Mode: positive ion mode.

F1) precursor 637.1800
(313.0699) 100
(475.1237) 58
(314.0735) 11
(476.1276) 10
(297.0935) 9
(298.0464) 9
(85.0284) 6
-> Putatively Germanasim E (C29H32O16, [M+H]+): COc1c2c(cc3occ(-c4ccc(OC5OC(COC6OC(CO)C(O)C(O)C6O)C(O)C(O)C5O)cc4)c(=O)c13)OCO2 Isomers are not excluded. (Phenylpropanoids and polyketides > Isoflavonoids). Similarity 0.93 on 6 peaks. RT = 114 s.
Peaks:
- 475.1237 C23H23O11+ loss of C6H10O5
- 313.0699 C17H13O6+

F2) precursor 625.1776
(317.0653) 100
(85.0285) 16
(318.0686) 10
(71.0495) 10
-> Neutral formula C28H32O16 ([M+H]+); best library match isorhamnetin-3-O-rutinoside, SMILES COc1cc(-c2oc3cc(O)cc(O)c3c(=O)c2OC2OC(COC3OC(C)C(O)C(O)C3O)C(O)C(O)C2O)ccc1O. Regioisomers cannot be ruled out by MS2. Belongs to Phenylpropanoids and polyketides > Flavonoids. RT = 116 s.
Peaks:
- 317.0653 C16H13O7+
- 85.0285 C4H5O2+
- 71.0495 C4H7O+

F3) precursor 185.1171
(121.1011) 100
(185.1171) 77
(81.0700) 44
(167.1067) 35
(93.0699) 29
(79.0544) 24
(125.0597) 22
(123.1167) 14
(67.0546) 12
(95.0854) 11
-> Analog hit: Loliolide | CC1(C)CC(O)CC2(C)OC(=O)C=C12 | [M+H]+ | delta -12.0000 | -C. (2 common, 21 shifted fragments) Formula C10H16O3, [M+H]+. Treat the relationship as a lead only. RT = 116 s.
Peaks:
- 185.1171 C10H17O3+ precursor
- 167.1067 C10H15O2+ loss of H2O
- 125.0597 C7H9O2+ loss of C3H8O
- 123.1167 C9H15+ loss of CH2O3
- 121.1011 C9H13+ loss of CH2O2 + H2O
- 95.0854 C7H11+ loss of C3H6O3
- 93.0699 C7H9+ loss of C3H8O3
- 81.0700 C6H9+ loss of C4H8O3
- 79.0544 C6H7+ loss of C4H10O3
- 67.0546 C5H7+ loss of C5H10O3

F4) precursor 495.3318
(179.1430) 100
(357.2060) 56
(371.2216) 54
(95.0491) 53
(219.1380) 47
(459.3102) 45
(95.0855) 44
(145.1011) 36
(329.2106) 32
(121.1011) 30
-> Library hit: CC(CC(O)C(C)(O)C1CCC2(O)C3=C(CCC12C)C1(C)CC(O)C(O)CC1C(=O)C3)C(C)(C)O; C28H46O7; [M+H]+. A positional isomer or stereoisomer could give the same spectrum. RT = 121 s.
Peaks:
- 459.3102 C28H43O5+ loss of 2 H2O
- 219.1380 C14H19O2+
- 179.1430 C12H19O+
- 145.1011 C11H13+
- 121.1011 C9H13+
- 95.0855 C7H11+
- 95.0491 C6H7O+

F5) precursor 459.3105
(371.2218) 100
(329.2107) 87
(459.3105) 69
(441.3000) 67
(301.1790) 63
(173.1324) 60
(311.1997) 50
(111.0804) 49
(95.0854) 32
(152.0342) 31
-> The ion is C28H43O5+. Likely class: Steroids and steroid derivatives. RT = 122 s.
Peaks:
- 459.3105 C28H43O5+ precursor
- 441.3000 C28H41O4+ loss of H2O
- 371.2218 C23H31O4+ loss of C5H12O
- 329.2107 C21H29O3+ loss of C7H14O2
- 311.1997 C21H27O2+ loss of C7H16O3
- 301.1790 C19H25O3+ loss of C9H18O2
- 173.1324 C13H17+
- 111.0804 C7H11O+
- 95.0854 C7H11+

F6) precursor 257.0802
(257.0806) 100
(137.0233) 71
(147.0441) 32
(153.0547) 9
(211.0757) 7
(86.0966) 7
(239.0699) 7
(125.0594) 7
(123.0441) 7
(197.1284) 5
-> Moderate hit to isoliquiritigenin, c1cc(C=CC(=O)c2ccc(O)cc2O)ccc1O; C15H12O4 as [M+H]+. The formula is firmer than the structure. Ambiguous: Liquiritigenin (O=C1CC(c2ccc(O)cc2)Oc2cc(O)ccc21) fits too. (Linear 1,3-diarylpropanoids). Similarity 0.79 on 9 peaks. RT = 123 s.
Peaks:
- 257.0806 C15H13O4+ precursor
- 239.0699 C15H11O3+ loss of H2O
- 211.0757 C14H11O2+ loss of CH2O2
- 147.0441 C9H7O2+ loss of C6H6O2
- 137.0233 C7H5O3+ loss of C8H8O
- 123.0441 C7H7O2+ loss of C8H6O2

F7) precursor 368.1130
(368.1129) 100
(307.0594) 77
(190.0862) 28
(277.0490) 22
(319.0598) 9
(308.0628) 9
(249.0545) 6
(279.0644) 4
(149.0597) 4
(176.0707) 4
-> C20H17NO6, seen as [M+H]+. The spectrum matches Bicuculline, c12ccc3c(c1C(=O)OC2C1c2cc4c(cc2CCN1C)OCO4)OCO3 (MSI level 2). (Alkaloids and derivatives / Phthalide isoquinolines). RT = 124 s.
Peaks:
- 368.1129 C20H18NO6+ precursor
- 319.0598 C19H11O5+ loss of CH7NO
- 307.0594 C18H11O5+ loss of C2H7NO
- 279.0644 C17H11O4+ loss of C3H7NO2
- 277.0490 C17H9O4+ loss of C3H9NO2
- 249.0545 C16H9O3+ loss of C4H9NO3
- 190.0862 C11H12NO2+ (*C1c2cc3c(cc2CCN1C)OCO3)
- 176.0707 C10H10NO2+ loss of C10H8O4
- 149.0597 C9H9O2+

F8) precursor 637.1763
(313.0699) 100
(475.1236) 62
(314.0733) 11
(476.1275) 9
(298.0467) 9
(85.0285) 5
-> Neutral formula C29H32O16 ([M+H]+); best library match Germanasim E, SMILES COc1c2c(cc3occ(-c4ccc(OC5OC(COC6OC(CO)C(O)C(O)C6O)C(O)C(O)C5O)cc4)c(=O)c13)OCO2. Isomers are not excluded. (Phenylpropanoids and polyketides > Isoflavonoids). RT = 125 s.
Peaks:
- 475.1236 C23H23O11+ loss of C6H10O5
- 313.0699 C17H13O6+

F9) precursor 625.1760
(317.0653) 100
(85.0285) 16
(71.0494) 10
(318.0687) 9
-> isorhamnetin-3-O-rutinoside, C28H32O16, [M+H]+, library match (level 2). SMILES COc1cc(-c2oc3cc(O)cc(O)c3c(=O)c2OC2OC(COC3OC(C)C(O)C(O)C3O)C(O)C(O)C2O)ccc1O Isomers are not excluded. Compound class: Phenylpropanoids and polyketides > Flavonoids. RT = 127 s.
Peaks:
- 317.0653 C16H13O7+
- 85.0285 C4H5O2+
- 71.0494 C4H7O+

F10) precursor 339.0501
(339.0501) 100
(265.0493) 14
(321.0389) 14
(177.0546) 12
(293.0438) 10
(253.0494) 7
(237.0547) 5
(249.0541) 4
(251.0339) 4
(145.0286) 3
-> The ion is C18H11O7+. RT = 130 s.
Peaks:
- 339.0501 C18H11O7+ precursor
- 293.0438 C17H9O5+ loss of CH2O2
- 265.0493 C16H9O4+ loss of C2H2O3
- 253.0494 C15H9O4+ loss of C3H2O3
- 249.0541 C16H9O3+ loss of C2H2O4
- 237.0547 C15H9O3+ loss of C3H2O4
- 145.0286 C9H5O2+ loss of C9H6O5

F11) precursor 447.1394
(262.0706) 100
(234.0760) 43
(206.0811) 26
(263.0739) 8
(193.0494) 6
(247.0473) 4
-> Putatively Trichodermamide C (C21H22N2O9, [M+H]+): COc1ccc2cc(N(C)C(=O)C3=NOC4C(O)C=CC(O)C4(O)C3)c(=O)oc2c1OC A positional isomer or stereoisomer could give the same spectrum. Class: Phenylpropanoids and polyketides > Coumarins and derivatives. RT = 131 s.
Peaks:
- 262.0706 C13H12NO5+ (*C(=O)N(C)c1cc2ccc(OC)c(OC)c2oc1=O)
- 234.0760 C12H12NO4+ (*N(C)c1cc2ccc(OC)c(OC)c2oc1=O)
- 206.0811 C11H12NO3+
- 193.0494 C10H9O4+

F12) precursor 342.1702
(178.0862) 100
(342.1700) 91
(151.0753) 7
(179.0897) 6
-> The ion is C20H24NO4+. Likely class: Protoberberine alkaloids and derivatives. RT = 131 s.
Peaks:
- 342.1700 C20H24NO4+ precursor
- 178.0862 C10H12NO2+ loss of C10H12O2
- 151.0753 C9H11O2+ loss of C11H13NO2

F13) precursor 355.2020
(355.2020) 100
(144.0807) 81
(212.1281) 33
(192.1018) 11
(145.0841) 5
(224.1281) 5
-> Level 2: Yohimbine | C21H26N2O3 | [M+H]+ | COC(=O)C1C(O)CCC2CN3CCc4c([nH]c5ccccc45)C3CC21. Compound class: Alkaloids and derivatives > Yohimbine alkaloids. RT = 132 s.
Peaks:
- 355.2020 C21H27N2O3+ precursor
- 224.1281 C12H18NO3+ loss of C9H9N
- 212.1281 C11H18NO3+ loss of C10H9N
- 144.0807 C10H10N+

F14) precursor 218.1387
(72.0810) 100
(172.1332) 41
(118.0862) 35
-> The ion is C10H20NO4+. Likely class: Carboxylic acids and derivatives. RT = 132 s.
Peaks:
- 172.1332 C9H18NO2+ loss of CH2O2
- 118.0862 C5H12NO2+ loss of C5H8O2
- 72.0810 C4H10N+ loss of C6H10O4

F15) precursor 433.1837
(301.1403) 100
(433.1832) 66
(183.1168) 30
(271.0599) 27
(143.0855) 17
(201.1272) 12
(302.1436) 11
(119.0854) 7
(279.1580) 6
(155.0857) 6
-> Likely formula C21H30O8 ([M+Na]+, ion C21H30NaO8+). Likely class: Prenol lipids. RT = 133 s.
Candidates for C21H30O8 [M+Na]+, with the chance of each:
- C=CC1(C)CC(OC(=O)C(=C)C(O)CO)C(C(=C)C(=O)OC)C(O)C1C(=C)CO: 0.30
- C=C(C(=O)OC1CC(C)(OC)C2CCC(CO)=CC2C1C(=C)C(=O)O)C(O)CO: 0.08
- other: 0.62
Peaks:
- 433.1832 C21H30NaO8+ precursor
- 301.1403 C16H22NaO4+ loss of C5H8O4
- 201.1272 C14H17O+
- 183.1168 C14H15+
- 155.0857 C12H11+
- 143.0855 C11H11+
- 119.0854 C9H11+

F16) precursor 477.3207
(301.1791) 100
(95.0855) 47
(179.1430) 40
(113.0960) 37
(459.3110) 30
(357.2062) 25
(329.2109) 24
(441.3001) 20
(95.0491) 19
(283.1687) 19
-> The ion is C28H45O6+. Likely class: Steroids and steroid derivatives. RT = 134 s.
Peaks:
- 459.3110 C28H43O5+ loss of H2O
- 441.3001 C28H41O4+ loss of 2 H2O
- 329.2109 C21H29O3+ loss of C7H16O3
- 301.1791 C19H25O3+ loss of C9H20O3
- 179.1430 C12H19O+
- 113.0960 C7H13O+
- 95.0855 C7H11+
- 95.0491 C6H7O+

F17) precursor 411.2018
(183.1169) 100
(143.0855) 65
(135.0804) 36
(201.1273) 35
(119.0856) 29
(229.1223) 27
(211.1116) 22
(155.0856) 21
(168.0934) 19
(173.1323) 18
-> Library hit: C=CC1(C)CC(OC(=O)C(=C)C(O)CO)C(C(=C)C(=O)OC)C(O)C1C(=C)CO; C21H30O8; [M+H]+. (Lipids and lipid-like molecules / Prenol lipids). RT = 134 s.
Peaks:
- 229.1223 C15H17O2+ loss of C6H14O6
- 211.1116 C15H15O+
- 201.1273 C14H17O+
- 183.1169 C14H15+
- 173.1323 C13H17+
- 168.0934 C13H12+•
- 155.0856 C12H11+
- 143.0855 C11H11+
- 135.0804 C9H11O+
- 119.0856 C9H11+

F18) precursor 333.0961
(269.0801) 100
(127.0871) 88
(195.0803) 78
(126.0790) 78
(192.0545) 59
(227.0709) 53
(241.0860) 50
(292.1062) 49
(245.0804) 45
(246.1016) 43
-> The ion is C17H17O7+. RT = 135 s.
Peaks:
- 269.0801 C16H13O4+ loss of CH2O2 + H2O
- 245.0804 C14H13O4+ loss of C3H4O3
- 241.0860 C15H13O3+ loss of C2H4O4
- 227.0709 C14H11O3+ loss of C3H6O4
- 195.0803 C14H11O+ loss of C3H6O6

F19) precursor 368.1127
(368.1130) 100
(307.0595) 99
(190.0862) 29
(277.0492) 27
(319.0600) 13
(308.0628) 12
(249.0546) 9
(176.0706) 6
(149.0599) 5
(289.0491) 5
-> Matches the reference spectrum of Bicuculline. Formula C20H17NO6, ion [M+H]+, structure CN1CCc2cc3c(cc2C1C1OC(=O)c2c1ccc1c2OCO1)OCO3. Class: Alkaloids and derivatives / Phthalide isoquinolines. RT = 135 s.
Peaks:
- 368.1130 C20H18NO6+ precursor
- 319.0600 C19H11O5+ loss of CH7NO
- 307.0595 C18H11O5+ loss of C2H7NO
- 277.0492 C17H9O4+ loss of C3H9NO2
- 249.0546 C16H9O3+ loss of C4H9NO3
- 190.0862 C11H12NO2+ (*C1c2cc3c(cc2CCN1C)OCO3)
- 176.0706 C10H10NO2+ loss of C10H8O4
- 149.0599 C9H9O2+

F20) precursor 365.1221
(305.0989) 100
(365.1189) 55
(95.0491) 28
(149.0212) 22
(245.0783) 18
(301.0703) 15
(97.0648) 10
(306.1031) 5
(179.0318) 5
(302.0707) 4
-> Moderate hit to [(E)-3-acetyloxy-6,7-dihydroxy-7-(6-oxo-2,3-dihydropyran-2-yl)hept-4-en-2-yl] acetate, CC(=O)OC(C)C(C=CC(O)C(O)C1CC=CC(=O)O1)OC(C)=O; C16H22O8 as [M+Na]+. The formula is firmer than the structure. Compound class: Organic acids and derivatives > Carboxylic acids and derivatives. RT = 136 s.
Peaks:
- 365.1189 C16H22NaO8+ precursor
- 305.0989 C14H18NaO6+ loss of C2H4O2
- 245.0783 C12H14NaO4+ loss of C4H8O4
- 179.0318 C7H8NaO4+ loss of C9H14O4
- 149.0212 C6H6NaO3+
- 97.0648 C6H9O+
- 95.0491 C6H7O+

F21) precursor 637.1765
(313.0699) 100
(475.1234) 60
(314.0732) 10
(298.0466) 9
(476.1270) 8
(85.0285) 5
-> [M+H]+, C29H32O16, COc1c2c(cc3occ(-c4ccc(OC5OC(COC6OC(CO)C(O)C(O)C6O)C(O)C(O)C5O)cc4)c(=O)c13)OCO2, Germanasim E [level 2] A positional isomer or stereoisomer could give the same spectrum. Class: Phenylpropanoids and polyketides / Isoflavonoids. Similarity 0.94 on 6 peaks. RT = 136 s.
Peaks:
- 475.1234 C23H23O11+ loss of C6H10O5
- 313.0699 C17H13O6+

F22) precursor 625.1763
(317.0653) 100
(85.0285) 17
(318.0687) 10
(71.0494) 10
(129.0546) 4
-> C28H32O16, seen as [M+H]+. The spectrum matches isorhamnetin-3-O-rutinoside, COc1cc(-c2oc3cc(O)cc(O)c3c(=O)c2OC2OC(COC3OC(C)C(O)C(O)C3O)C(O)C(O)C2O)ccc1O (MSI level 2). No standard was run, so an isomer is possible. Compound class: Phenylpropanoids and polyketides > Flavonoids. RT = 138 s.
Peaks:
- 317.0653 C16H13O7+
- 129.0546 C6H9O3+
- 85.0285 C4H5O2+
- 71.0494 C4H7O+

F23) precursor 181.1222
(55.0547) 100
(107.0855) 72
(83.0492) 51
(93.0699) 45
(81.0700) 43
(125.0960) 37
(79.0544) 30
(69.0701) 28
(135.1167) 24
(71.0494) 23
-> The ion is C11H17O2+. RT = 138 s.
Peaks:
- 135.1167 C10H15+ loss of CH2O2
- 125.0960 C8H13O+ loss of C3H4O
- 107.0855 C8H11+ loss of C3H6O2
- 93.0699 C7H9+ loss of C4H8O2
- 83.0492 C5H7O+ loss of C6H10O
- 81.0700 C6H9+ loss of C5H8O2
- 79.0544 C6H7+ loss of C5H10O2
- 71.0494 C4H7O+ loss of C7H10O
- 69.0701 C5H9+ loss of C6H8O2
- 55.0547 C4H7+ loss of C7H10O2

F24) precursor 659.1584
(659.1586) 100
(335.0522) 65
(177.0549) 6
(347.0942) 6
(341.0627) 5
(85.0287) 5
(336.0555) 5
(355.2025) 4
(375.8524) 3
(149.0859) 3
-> Likely formula C29H32O16 ([M+Na]+, ion C29H32NaO16+). RT = 141 s.
Peaks:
- 659.1586 C29H32NaO16+ precursor
- 347.0942 C12H20NaO10+
- 341.0627 C16H14NaO7+
- 335.0522 C17H12NaO6+
- 177.0549 C10H9O3+
- 85.0287 C4H5O2+

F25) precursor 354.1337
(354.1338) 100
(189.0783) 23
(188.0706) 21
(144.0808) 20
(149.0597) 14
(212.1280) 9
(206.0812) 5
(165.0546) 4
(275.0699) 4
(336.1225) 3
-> Level 2: Protopine | C20H19NO5 | [M+H]+ | CN1CCc2cc3c(cc2C(=O)Cc2ccc4c(c2C1)OCO4)OCO3 The isomer 3-methyl-8,10,20,22-tetraoxa-3-azapentacyclo[15.7.0.0,.0,.0,]tetracosa-1(17),5,7(11),12,18,23-hexaen-14-one (CN1Cc2cc3c(cc2CCC(=O)c2cc4c(cc2C1)OCO4)OCO3) fits about as well. Compound class: Alkaloids and derivatives / Protopine alkaloids. RT = 142 s.
Peaks:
- 354.1338 C20H20NO5+ precursor
- 336.1225 C20H18NO4+ loss of H2O
- 275.0699 C18H11O3+ loss of C2H9NO2
- 206.0812 C11H12NO3+ loss of C9H8O2
- 189.0783 C11H11NO2+•
- 188.0706 C11H10NO2+ loss of C9H10O3
- 165.0546 C9H9O3+ loss of C11H11NO2
- 149.0597 C9H9O2+
- 144.0808 C10H10N+

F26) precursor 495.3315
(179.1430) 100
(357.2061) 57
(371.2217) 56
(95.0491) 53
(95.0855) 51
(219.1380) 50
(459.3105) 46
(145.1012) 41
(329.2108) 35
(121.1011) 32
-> [M+H]+ of C28H46O7; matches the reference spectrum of CC(CC(O)C(C)(O)C1CCC2(O)C3=C(CCC12C)C1(C)CC(O)C(O)CC1C(=O)C3)C(C)(C)O. No standard was run, so an isomer is possible. RT = 143 s.
Peaks:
- 459.3105 C28H43O5+ loss of 2 H2O
- 219.1380 C14H19O2+
- 179.1430 C12H19O+
- 145.1012 C11H13+
- 121.1011 C9H13+
- 95.0855 C7H11+
- 95.0491 C6H7O+

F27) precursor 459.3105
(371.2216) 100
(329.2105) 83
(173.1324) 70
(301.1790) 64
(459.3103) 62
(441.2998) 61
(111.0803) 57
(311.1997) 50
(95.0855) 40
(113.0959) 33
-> The ion is C28H43O5+. Likely class: Steroids and steroid derivatives. RT = 143 s.
Peaks:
- 459.3103 C28H43O5+ precursor
- 441.2998 C28H41O4+ loss of H2O
- 371.2216 C23H31O4+ loss of C5H12O
- 329.2105 C21H29O3+ loss of C7H14O2
- 311.1997 C21H27O2+ loss of C7H16O3
- 301.1790 C19H25O3+ loss of C9H18O2
- 173.1324 C13H17+
- 113.0959 C7H13O+
- 111.0803 C7H11O+
- 95.0855 C7H11+

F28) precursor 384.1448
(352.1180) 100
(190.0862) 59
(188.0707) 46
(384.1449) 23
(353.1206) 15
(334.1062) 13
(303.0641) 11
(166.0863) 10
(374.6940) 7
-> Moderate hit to Rhoeadine, COC1OC2c3cc4c(cc3CCN(C)C2c2ccc3c(c21)OCO3)OCO4; C21H21NO6 as [M+H]+. The formula is firmer than the structure. Compound class: Rhoeadine alkaloids. RT = 144 s.
Peaks:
- 384.1449 C21H22NO6+ precursor
- 352.1180 C20H18NO5+ loss of CH4O
- 334.1062 C20H16NO4+ loss of CH6O2
- 303.0641 C19H11O4+ loss of C2H11NO2
- 190.0862 C11H12NO2+ loss of C10H10O4
- 188.0707 C11H10NO2+ loss of C10H12O4

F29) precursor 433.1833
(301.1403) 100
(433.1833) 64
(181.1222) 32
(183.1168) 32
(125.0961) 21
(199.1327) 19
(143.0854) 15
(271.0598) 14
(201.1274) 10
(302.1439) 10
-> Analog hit: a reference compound | C=CC1(C)CC(OC(=O)C(=CCOC(C)=O)CO)C(C(=C)C(=O)OC)C(O)C1C(=C)CO | [M+Na]+ | delta -42.0106 | -C2H2O. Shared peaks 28, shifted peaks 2. So [M+Na]+ of C21H30O8. The formula is firmer than the structure. RT = 145 s.
Peaks:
- 433.1833 C21H30NaO8+ precursor
- 301.1403 C16H22NaO4+ loss of C5H8O4
- 201.1274 C14H17O+
- 183.1168 C14H15+
- 143.0854 C11H11+

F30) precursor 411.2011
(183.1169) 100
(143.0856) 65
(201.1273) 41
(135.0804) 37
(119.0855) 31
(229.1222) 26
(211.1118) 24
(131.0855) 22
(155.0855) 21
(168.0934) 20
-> [M+H]+ of C21H30O8; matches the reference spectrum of C=CC1(C)CC(OC(=O)C(=C)C(O)CO)C(C(=C)C(=O)OC)C(O)C1C(=C)CO. (Lipids and lipid-like molecules > Prenol lipids). RT = 146 s.
Peaks:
- 229.1222 C15H17O2+ loss of C6H14O6
- 211.1118 C15H15O+
- 201.1273 C14H17O+
- 183.1169 C14H15+
- 168.0934 C13H12+•
- 155.0855 C12H11+
- 143.0856 C11H11+
- 135.0804 C9H11O+
- 131.0855 C10H11+
- 119.0855 C9H11+

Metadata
Acquired on: Q-Exactive plus
Study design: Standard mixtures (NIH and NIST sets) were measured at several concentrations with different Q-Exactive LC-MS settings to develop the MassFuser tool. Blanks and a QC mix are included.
Run type: standard
Material: NIH standard mixture
Method: MS1 resolution 17K, TOP8
Dose: concentration level 1
Dataset: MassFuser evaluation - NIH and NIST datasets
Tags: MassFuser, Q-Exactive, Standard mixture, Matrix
